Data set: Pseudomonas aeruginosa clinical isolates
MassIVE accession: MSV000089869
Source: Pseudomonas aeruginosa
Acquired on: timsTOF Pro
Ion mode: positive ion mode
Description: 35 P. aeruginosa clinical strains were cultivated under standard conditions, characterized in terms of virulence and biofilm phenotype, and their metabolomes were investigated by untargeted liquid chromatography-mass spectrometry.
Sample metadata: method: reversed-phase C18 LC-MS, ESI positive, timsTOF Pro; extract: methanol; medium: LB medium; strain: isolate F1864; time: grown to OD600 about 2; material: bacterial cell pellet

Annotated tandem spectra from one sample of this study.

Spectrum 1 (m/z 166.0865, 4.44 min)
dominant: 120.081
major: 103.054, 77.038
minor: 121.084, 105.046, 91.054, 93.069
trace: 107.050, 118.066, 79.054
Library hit: Phenylalanine; C9H11NO2; [M+H]+; OC(=O)C(N)Cc1ccccc1. No standard was run, so an isomer is possible. Belongs to Organic acids and derivatives > Carboxylic acids and derivatives.
Assigned peaks: 77.038 C6H5+ phenyl; 79.054 C6H7+ (*c1ccccc1); 91.054 C7H7+ benzyl/tropylium; 93.069 C7H9+ (*Cc1ccccc1); 103.054 C8H7+ loss of CH5NO2; 107.050 C7H7O+ loss of C2H5NO; 120.081 C8H10N+ phenylalanine immonium

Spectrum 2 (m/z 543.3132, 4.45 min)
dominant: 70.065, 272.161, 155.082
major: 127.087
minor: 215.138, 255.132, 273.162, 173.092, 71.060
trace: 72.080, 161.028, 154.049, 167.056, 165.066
The ion is C24H43N6O8+. Likely class: Polypeptides.
Assigned peaks: 70.065 C4H8N+; 71.060 C3H7N2+; 72.080 C4H10N+; 127.087 C6H11N2O+; 155.082 C7H11N2O2+; 173.092 C7H13N2O3+; 272.161 C12H22N3O4+

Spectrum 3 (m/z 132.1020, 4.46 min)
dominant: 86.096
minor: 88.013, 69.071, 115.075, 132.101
C6H14NO2+; most likely C6H13NO2 as [M+H]+. No structure assigned. Likely class: Carboxylic acids and derivatives.
Ranked candidates for C6H13NO2 [M+H]+: Leucine, CC(C)CC(N)C(=O)O: 17%; Norleucine, CCCCC(N)C(=O)O: 5%; Isoleucine, CCC(C)C(N)C(=O)O: 3%; something else: 75%
Assigned peaks: 69.071 C5H9+ loss of CH5NO2; 86.096 C5H12N+ loss of CH2O2; 115.075 C6H11O2+ loss of NH3; 132.101 C6H14NO2+ (precursor)

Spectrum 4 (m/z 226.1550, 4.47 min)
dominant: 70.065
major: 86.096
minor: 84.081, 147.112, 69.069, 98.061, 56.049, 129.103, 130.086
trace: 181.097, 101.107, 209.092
The ion is C11H20N3O2+. Likely class: Carboxylic acids and derivatives.
Assigned peaks: 56.049 C3H6N+; 70.065 C4H8N+; 84.081 C5H10N+; 86.096 C5H12N+; 98.061 C5H8NO+; 129.103 C6H13N2O+ loss of C5H7NO; 130.086 C6H12NO2+ loss of C5H8N2; 147.112 C6H15N2O2+ loss of C5H5N; 181.097 C9H13N2O2+ loss of C2H7N

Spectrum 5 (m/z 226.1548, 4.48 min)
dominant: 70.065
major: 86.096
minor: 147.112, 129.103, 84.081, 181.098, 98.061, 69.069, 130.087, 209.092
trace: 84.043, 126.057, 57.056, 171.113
The ion is C11H20N3O2+. Likely class: Carboxylic acids and derivatives. Possibly formed in the source.
Assigned peaks: 69.069 C5H9+; 70.065 C4H8N+; 84.081 C5H10N+; 86.096 C5H12N+; 98.061 C5H8NO+; 129.103 C6H13N2O+ loss of C5H7NO; 130.087 C6H12NO2+ loss of C5H8N2; 147.112 C6H15N2O2+ loss of C5H5N; 181.098 C9H13N2O2+ loss of C2H7N

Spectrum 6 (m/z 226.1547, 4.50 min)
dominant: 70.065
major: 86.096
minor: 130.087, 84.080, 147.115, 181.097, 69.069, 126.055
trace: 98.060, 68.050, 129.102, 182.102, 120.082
The ion is C11H20N3O2+. Possibly formed in the source.
Assigned peaks: 68.050 C4H6N+; 70.065 C4H8N+; 84.080 C5H10N+; 86.096 C5H12N+; 98.060 C5H8NO+; 126.055 C6H8NO2+; 129.102 C6H13N2O+ loss of C5H7NO; 130.087 C6H12NO2+ loss of C5H8N2; 181.097 C9H13N2O2+ loss of C2H7N

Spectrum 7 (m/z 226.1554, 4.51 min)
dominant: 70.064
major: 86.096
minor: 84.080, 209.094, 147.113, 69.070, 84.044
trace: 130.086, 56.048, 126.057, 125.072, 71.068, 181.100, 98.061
The ion is C11H20N3O2+. Possibly formed in the source.
Assigned peaks: 69.070 C5H9+; 70.064 C4H8N+; 84.044 C4H6NO+; 84.080 C5H10N+; 86.096 C5H12N+; 130.086 C6H12NO2+ loss of C5H8N2; 147.113 C6H15N2O2+ loss of C5H5N

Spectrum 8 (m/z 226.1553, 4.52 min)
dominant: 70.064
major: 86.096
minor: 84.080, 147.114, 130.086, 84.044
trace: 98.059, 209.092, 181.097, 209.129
The ion is C11H20N3O2+. Possibly formed in the source.
Assigned peaks: 70.064 C4H8N+; 84.044 C4H6NO+; 84.080 C5H10N+; 86.096 C5H12N+; 130.086 C6H12NO2+ loss of C5H8N2

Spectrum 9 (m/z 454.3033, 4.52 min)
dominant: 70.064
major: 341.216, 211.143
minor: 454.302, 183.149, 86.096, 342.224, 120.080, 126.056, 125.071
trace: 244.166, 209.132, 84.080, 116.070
C22H40N5O5+; most likely C22H39N5O5 as [M+H]+. No structure assigned. Likely class: Polypeptides.
Ranked candidates for C22H39N5O5 [M+H]+: CCC(C)C(N)C(=O)N1CCCC1C(=O)N1CCCC1C(=O)NC(CCCCN)C(=O)O (in silico): 20%; something else: 80%
Assigned peaks: 70.064 C4H8N+; 84.080 C5H10N+; 86.096 C5H12N+; 125.071 C6H9N2O+; 126.056 C6H8NO2+; 183.149 C10H19N2O+; 211.143 C9H17N5O+•; 244.166 C11H22N3O3+; 454.302 C22H40N5O5+ (precursor)

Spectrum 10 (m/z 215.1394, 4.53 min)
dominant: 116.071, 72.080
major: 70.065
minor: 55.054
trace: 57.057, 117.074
Putatively Valylproline (C10H18N2O3, [M+H]+): CC(C)C(N)C(=O)N1CCCC1C(=O)O No standard was run, so an isomer is possible. (Organic acids and derivatives > Carboxylic acids and derivatives).
Assigned peaks: 55.054 C4H7+; 70.065 C4H8N+ pyrrolinium (proline/pyrrolidine immonium); 72.080 C4H10N+ valine immonium; 116.071 C5H10NO2+ (*N1CCCC1C(=O)O)

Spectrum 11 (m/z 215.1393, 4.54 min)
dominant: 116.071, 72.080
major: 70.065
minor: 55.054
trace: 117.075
Putatively Valylproline (C10H18N2O3, [M+H]+): O=C(O)C1CCCN1C(=O)C(N)C(C)C Regioisomers cannot be ruled out by MS2. (Carboxylic acids and derivatives).
Assigned peaks: 55.054 C4H7+; 70.065 C4H8N+ pyrrolinium (proline/pyrrolidine immonium); 72.080 C4H10N+ valine immonium; 116.071 C5H10NO2+ (*N1CCCC1C(=O)O)

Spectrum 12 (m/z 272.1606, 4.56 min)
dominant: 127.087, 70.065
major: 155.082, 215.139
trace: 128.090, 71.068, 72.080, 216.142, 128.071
The ion is C12H22N3O4+. Likely class: Polypeptides.
Assigned peaks: 70.065 C4H8N+; 127.087 C6H11N2O+; 155.082 C7H11N2O2+; 215.139 C10H19N2O3+ loss of C2H3NO

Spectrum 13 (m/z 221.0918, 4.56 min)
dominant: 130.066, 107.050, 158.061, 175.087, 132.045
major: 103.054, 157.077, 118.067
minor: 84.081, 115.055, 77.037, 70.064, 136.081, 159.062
C11H13N2O3+; most likely C11H12N2O3 as [M+H]+. No structure assigned.
Ranked candidates for C11H12N2O3 [M+H]+: Oxindolylalanine, NC(CC1C(=O)Nc2ccccc21)C(=O)O: 20%; O=C1CNC(=O)C(Cc2ccc(O)cc2)N1: 3%; something else: 77%
Assigned peaks: 70.064 C4H8N+; 84.081 C5H10N+; 103.054 C8H7+; 107.050 C7H7O+; 115.055 C9H7+; 130.066 C9H8N+ loss of C2H5NO3; 132.045 C8H6NO+ loss of C3H7NO2; 157.077 C10H9N2+ loss of CH2O2 + H2O; 158.061 C10H8NO+ loss of CH5NO2; 175.087 C10H11N2O+ loss of CH2O2

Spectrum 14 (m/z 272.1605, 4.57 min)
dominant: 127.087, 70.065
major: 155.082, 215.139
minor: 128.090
The ion is C12H22N3O4+. Likely class: Polypeptides.
Assigned peaks: 70.065 C4H8N+; 127.087 C6H11N2O+; 155.082 C7H11N2O2+; 215.139 C10H19N2O3+ loss of C2H3NO

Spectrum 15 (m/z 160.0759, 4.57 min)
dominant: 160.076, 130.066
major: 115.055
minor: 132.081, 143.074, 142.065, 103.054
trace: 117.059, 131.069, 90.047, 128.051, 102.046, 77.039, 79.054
The ion is C10H10NO+. Likely class: Quinolines and derivatives.
Assigned peaks: 77.039 C6H5+ loss of C4H5NO; 79.054 C6H7+ loss of C4H3NO; 103.054 C8H7+ loss of C2H3NO; 115.055 C9H7+ loss of CH3NO; 128.051 C9H6N+ loss of CH4O; 130.066 C9H8N+ loss of CH2O; 132.081 C9H10N+ loss of CO; 142.065 C10H8N+ loss of H2O; 143.074 C10H9N+•; 160.076 C10H10NO+ (precursor)

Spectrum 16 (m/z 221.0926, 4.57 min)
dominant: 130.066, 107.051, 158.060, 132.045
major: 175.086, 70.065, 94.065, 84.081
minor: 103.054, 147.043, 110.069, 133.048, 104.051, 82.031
C11H13N2O3+; most likely C11H12N2O3 as [M+H]+. No structure assigned.
Ranked candidates for C11H12N2O3 [M+H]+: Oxindolylalanine, NC(CC1C(=O)Nc2ccccc21)C(=O)O: 19%; O=C1CNC(=O)C(Cc2ccc(O)cc2)N1: 3%; something else: 78%
Assigned peaks: 70.065 C4H8N+; 84.081 C5H10N+; 94.065 C6H8N+; 103.054 C8H7+; 130.066 C9H8N+ loss of C2H5NO3; 132.045 C8H6NO+ loss of C3H7NO2; 158.060 C10H8NO+ loss of CH5NO2; 175.086 C10H11N2O+ loss of CH2O2

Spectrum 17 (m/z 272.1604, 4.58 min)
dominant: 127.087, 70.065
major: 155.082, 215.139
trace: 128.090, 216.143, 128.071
The ion is C12H22N3O4+. Likely class: Polypeptides.
Assigned peaks: 70.065 C4H8N+; 127.087 C6H11N2O+; 155.082 C7H11N2O2+; 215.139 C10H19N2O3+ loss of C2H3NO

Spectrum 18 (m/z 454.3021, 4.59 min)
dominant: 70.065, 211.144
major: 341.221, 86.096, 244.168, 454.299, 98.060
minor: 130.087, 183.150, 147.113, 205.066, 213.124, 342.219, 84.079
C22H40N5O5+; most likely C22H39N5O5 as [M+H]+. No structure assigned. Likely class: Polypeptides.
Ranked candidates for C22H39N5O5 [M+H]+: CCC(C)C(N)C(=O)N1CCCC1C(=O)N1CCCC1C(=O)NC(CCCCN)C(=O)O (in silico): 20%; something else: 80%
Assigned peaks: 70.065 C4H8N+; 98.060 C5H8NO+; 130.087 C6H12NO2+; 147.113 C6H15N2O2+; 183.150 C10H19N2O+; 205.066 C15H9O+; 211.144 C11H19N2O2+; 213.124 C10H17N2O3+; 342.219 C20H28N3O2+; 454.299 C22H40N5O5+ (precursor)

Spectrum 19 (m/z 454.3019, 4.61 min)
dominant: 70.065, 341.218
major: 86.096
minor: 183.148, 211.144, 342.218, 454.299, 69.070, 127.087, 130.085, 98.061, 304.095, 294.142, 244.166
C22H40N5O5+; most likely C22H39N5O5 as [M+H]+. No structure assigned. Likely class: Polypeptides.
Ranked candidates for C22H39N5O5 [M+H]+: CCC(C)C(N)C(=O)N1CCCC1C(=O)N1CCCC1C(=O)NC(CCCCN)C(=O)O (in silico): 20%; something else: 80%
Assigned peaks: 69.070 C5H9+; 70.065 C4H8N+; 86.096 C5H12N+; 127.087 C6H11N2O+; 211.144 C11H19N2O2+; 244.166 C11H22N3O3+; 341.218 C16H29N4O4+; 342.218 C20H28N3O2+; 454.299 C22H40N5O5+ (precursor)

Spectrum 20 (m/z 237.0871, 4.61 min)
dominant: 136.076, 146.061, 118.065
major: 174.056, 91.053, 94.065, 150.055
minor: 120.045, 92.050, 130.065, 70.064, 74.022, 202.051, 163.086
Level 3: C11H12N2O4 | [M+H]+ | Formylkynurenine or isomer | NC(CC(=O)c1ccccc1NC=O)C(=O)O.
Assigned peaks: 94.065 C6H8N+; 118.065 C8H8N+; 120.045 C7H6NO+; 130.065 C9H8N+; 136.076 C8H10NO+; 146.061 C9H8NO+ loss of C2H5NO3; 150.055 C8H8NO2+ loss of C3H5NO2; 163.086 C9H11N2O+ loss of C2H2O3; 174.056 C10H8NO2+ loss of CH5NO2; 202.051 C11H8NO3+ loss of H2O + NH3

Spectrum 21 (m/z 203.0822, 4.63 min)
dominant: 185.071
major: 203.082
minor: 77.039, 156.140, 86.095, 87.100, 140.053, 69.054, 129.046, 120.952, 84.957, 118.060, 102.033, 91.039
C11H11N2O2+; most likely C11H10N2O2 as [M+H]+. No structure assigned.
Ranked candidates for C11H10N2O2 [M+H]+: Vasicinone, O=c1c2ccccc2nc2n1CCC2O: 34%; something else: 66%
Assigned peaks: 77.039 C6H5+; 102.033 C7H4N+; 185.071 C11H9N2O+ loss of H2O; 203.082 C11H11N2O2+ (precursor)

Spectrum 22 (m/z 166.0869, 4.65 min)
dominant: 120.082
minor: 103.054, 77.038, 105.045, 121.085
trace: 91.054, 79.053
Phenylalanine, C9H11NO2, [M+H]+, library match (level 2). SMILES NC(Cc1ccccc1)C(=O)O. Class: Organic acids and derivatives > Carboxylic acids and derivatives.
Assigned peaks: 77.038 C6H5+ phenyl; 91.054 C7H7+ benzyl/tropylium; 103.054 C8H7+ loss of CH5NO2; 120.082 C8H10N+ phenylalanine immonium

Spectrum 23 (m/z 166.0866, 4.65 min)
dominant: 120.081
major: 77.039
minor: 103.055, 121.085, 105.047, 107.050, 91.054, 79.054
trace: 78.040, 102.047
Neutral formula C9H11NO2 ([M+H]+); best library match Phenylalanine, SMILES NC(Cc1ccccc1)C(=O)O.
Assigned peaks: 77.039 C6H5+ phenyl; 79.054 C6H7+ (*c1ccccc1); 91.054 C7H7+ benzyl/tropylium; 103.055 C8H7+ loss of CH5NO2; 107.050 C7H7O+ loss of C2H5NO; 120.081 C8H10N+ phenylalanine immonium

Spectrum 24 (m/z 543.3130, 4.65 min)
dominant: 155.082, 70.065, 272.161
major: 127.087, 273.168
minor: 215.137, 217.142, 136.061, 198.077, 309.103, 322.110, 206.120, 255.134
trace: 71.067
The ion is C24H43N6O8+.
Assigned peaks: 70.065 C4H8N+; 127.087 C6H11N2O+; 155.082 C7H11N2O2+; 217.142 C7H17N6O2+; 255.134 C12H19N2O4+; 272.161 C12H22N3O4+; 273.168 C10H21N6O3+; 309.103 C9H17N4O8+

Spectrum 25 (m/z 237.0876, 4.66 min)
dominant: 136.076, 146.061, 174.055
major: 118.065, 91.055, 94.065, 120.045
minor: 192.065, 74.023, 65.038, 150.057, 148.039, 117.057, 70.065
Formula C11H12N2O4, ion [M+H]+. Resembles Formylkynurenine (c1(NC=O)ccccc1C(=O)CC(N)C(=O)O) but not peak for peak; possibly an isomer. Compound class: Organooxygen compounds.
Assigned peaks: 70.065 C4H8N+; 74.023 C2H4NO2+; 91.055 C7H7+; 94.065 C6H8N+; 118.065 C8H8N+; 120.045 C7H6NO+; 136.076 C8H10NO+; 146.061 C9H8NO+ loss of C2H5NO3; 148.039 C8H6NO2+ loss of C3H7NO2; 174.055 C10H8NO2+ loss of CH5NO2; 192.065 C10H10NO3+ loss of CH3NO

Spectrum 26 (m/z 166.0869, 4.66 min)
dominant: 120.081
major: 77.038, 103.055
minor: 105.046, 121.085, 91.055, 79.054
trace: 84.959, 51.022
Phenylalanine, NC(Cc1ccccc1)C(=O)O; C9H11NO2, [M+H]+. No standard was run. Likely class: Carboxylic acids and derivatives.
Ranked candidates for C9H11NO2 [M+H]+: Phenylalanine, NC(Cc1ccccc1)C(=O)O: 91%; something else: 9%
Assigned peaks: 77.038 C6H5+ phenyl; 79.054 C6H7+ (*c1ccccc1); 91.055 C7H7+ benzyl/tropylium; 103.055 C8H7+ loss of CH5NO2; 120.081 C8H10N+ phenylalanine immonium

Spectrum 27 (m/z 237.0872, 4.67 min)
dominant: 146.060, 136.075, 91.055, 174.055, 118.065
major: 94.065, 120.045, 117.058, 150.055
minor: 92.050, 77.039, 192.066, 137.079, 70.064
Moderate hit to Formylkynurenine, NC(CC(=O)c1ccccc1NC=O)C(=O)O; C11H12N2O4 as [M+H]+. The formula is firmer than the structure. Belongs to Organooxygen compounds.
Assigned peaks: 70.064 C4H8N+; 91.055 C7H7+; 94.065 C6H8N+; 118.065 C8H8N+; 120.045 C7H6NO+; 136.075 C8H10NO+; 146.060 C9H8NO+ loss of C2H5NO3; 150.055 C8H8NO2+ loss of C3H5NO2; 174.055 C10H8NO2+ loss of CH5NO2; 192.066 C10H10NO3+ loss of CH3NO

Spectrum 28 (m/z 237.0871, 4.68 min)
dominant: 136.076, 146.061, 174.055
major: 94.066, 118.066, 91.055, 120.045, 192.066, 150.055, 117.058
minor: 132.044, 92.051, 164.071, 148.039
Tentative: Formylkynurenine (C11H12N2O4, [M+H]+), NC(CC(=O)c1ccccc1NC=O)C(=O)O, or a close isomer. Compound class: Organooxygen compounds.
Assigned peaks: 91.055 C7H7+; 94.066 C6H8N+; 118.066 C8H8N+; 120.045 C7H6NO+; 132.044 C8H6NO+; 136.076 C8H10NO+; 146.061 C9H8NO+ loss of C2H5NO3; 148.039 C8H6NO2+ loss of C3H7NO2; 150.055 C8H8NO2+ loss of C3H5NO2; 164.071 C9H10NO2+ loss of C2H3NO2; 174.055 C10H8NO2+ loss of CH5NO2; 192.066 C10H10NO3+ loss of CH3NO

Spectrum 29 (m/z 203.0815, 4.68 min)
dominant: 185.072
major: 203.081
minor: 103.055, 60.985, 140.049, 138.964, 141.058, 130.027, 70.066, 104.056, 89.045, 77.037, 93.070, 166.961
C11H11N2O2+; most likely C11H10N2O2 as [M+H]+. No structure assigned.
Ranked candidates for C11H10N2O2 [M+H]+: Vasicinone, O=c1c2ccccc2nc2n1CCC2O: 33%; something else: 67%
Assigned peaks: 93.070 C7H9+; 103.055 C8H7+; 141.058 C10H7N+•; 185.072 C11H9N2O+ loss of H2O; 203.081 C11H11N2O2+ (precursor)

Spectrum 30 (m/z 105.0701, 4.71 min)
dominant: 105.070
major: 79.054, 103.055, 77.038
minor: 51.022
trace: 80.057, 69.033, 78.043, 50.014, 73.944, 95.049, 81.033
The ion is C8H9+.
Assigned peaks: 77.038 C6H5+ loss of C2H4; 79.054 C6H7+ loss of C2H2; 105.070 C8H9+ (precursor)

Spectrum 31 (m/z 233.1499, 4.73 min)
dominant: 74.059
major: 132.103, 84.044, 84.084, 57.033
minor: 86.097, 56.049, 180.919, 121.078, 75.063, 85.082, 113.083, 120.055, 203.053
C10H21N2O4+; most likely C10H20N2O4 as [M+H]+. No structure assigned. Likely class: Carboxylic acids and derivatives.
Ranked candidates for C10H20N2O4 [M+H]+: Threonylleucine, CC(C)CC(NC(=O)C(N)C(C)O)C(=O)O: 10%; 2-[(3-amino-2-hydroxybutanoyl)amino]-4-methylpentanoic acid, CC(C)CC(NC(=O)C(O)C(C)N)C(=O)O: 4%; something else: 86%
Assigned peaks: 57.033 C3H5O+; 74.059 C3H8NO+; 86.097 C5H12N+; 132.103 C6H14NO2+

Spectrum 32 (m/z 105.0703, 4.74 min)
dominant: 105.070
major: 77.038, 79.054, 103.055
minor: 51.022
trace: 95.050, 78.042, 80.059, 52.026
The ion is C8H9+.
Assigned peaks: 51.022 C4H3+ loss of C4H6; 77.038 C6H5+ loss of C2H4; 79.054 C6H7+ loss of C2H2; 105.070 C8H9+ (precursor)

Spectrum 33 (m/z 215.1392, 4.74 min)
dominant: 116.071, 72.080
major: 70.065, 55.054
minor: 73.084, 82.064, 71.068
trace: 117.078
Putatively Valylproline (C10H18N2O3, [M+H]+): CC(C)C(N)C(=O)N1CCCC1C(=O)O Stereochemistry is not determined.
Assigned peaks: 55.054 C4H7+; 70.065 C4H8N+ pyrrolinium (proline/pyrrolidine immonium); 72.080 C4H10N+ valine immonium; 116.071 C5H10NO2+ (*N1CCCC1C(=O)O)
